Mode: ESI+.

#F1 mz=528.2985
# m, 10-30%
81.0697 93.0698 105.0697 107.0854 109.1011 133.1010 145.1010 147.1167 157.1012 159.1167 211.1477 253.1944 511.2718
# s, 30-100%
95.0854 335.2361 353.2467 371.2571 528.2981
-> Likely formula C27H45NO7S ([M+H]+, ion C27H46NO7S+). Class: Steroids and steroid derivatives. Confidence 0.89. RT = 4.6 min.
Peak formulas, by exact mass: 81.0697 C6H9+; 93.0698 C7H9+; 95.0854 C7H11+; 105.0697 C8H9+; 107.0854 C8H11+; 109.1011 C8H13+; 133.1010 C10H13+; 145.1010 C11H13+; 147.1167 C11H15+; 157.1012 C12H13+; 159.1167 C12H15+; 211.1477 C16H19+; 253.1944 C19H25+; 335.2361 C24H31O+; 353.2467 C24H33O2+; 371.2571 C24H35O3+; 511.2718 C27H43O7S+; 528.2981 C27H46NO7S+ (precursor)

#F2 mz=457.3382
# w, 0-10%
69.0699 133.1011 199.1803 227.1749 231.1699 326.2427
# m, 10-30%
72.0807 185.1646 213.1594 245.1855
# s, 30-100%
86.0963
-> Likely formula C23H44N4O5 ([M+H]+, ion C23H45N4O5+). Confidence 0.98. RT = 4.6 min.
Peak formulas, by exact mass: 72.0807 C4H10N+; 86.0963 C5H12N+; 133.1011 C10H13+; 185.1646 C10H21N2O+; 199.1803 C11H23N2O+; 213.1594 C11H21N2O2+; 227.1749 C12H23N2O2+; 231.1699 C11H23N2O3+; 245.1855 C12H25N2O3+

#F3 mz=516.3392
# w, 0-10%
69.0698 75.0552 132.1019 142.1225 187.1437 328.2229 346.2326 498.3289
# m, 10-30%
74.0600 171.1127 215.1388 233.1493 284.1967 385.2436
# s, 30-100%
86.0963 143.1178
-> Likely formula C24H45N5O7 ([M+H]+, ion C24H46N5O7+). Class: Carboxylic acids and derivatives. Confidence 0.99. RT = 4.7 min.
Peak formulas, by exact mass: 74.0600 C3H8NO+; 75.0552 C2H7N2O+; 86.0963 C5H12N+; 132.1019 C6H14NO2+; 143.1178 C7H15N2O+; 171.1127 C8H15N2O2+; 187.1437 C9H19N2O2+; 215.1388 C10H19N2O3+; 233.1493 C10H21N2O4+; 284.1967 C14H26N3O3+; 328.2229 C16H30N3O4+; 346.2326 C16H32N3O5+; 385.2436 C18H33N4O5+; 498.3289 C24H44N5O6+

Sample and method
Sample origin: Mus musculus
Acquired on: Q Exactive
Sample: extract: 70% methanol; material: cecum
Study: BAAT knockout mouse metabolome
Tags: Mouse, bile acid, BAAT
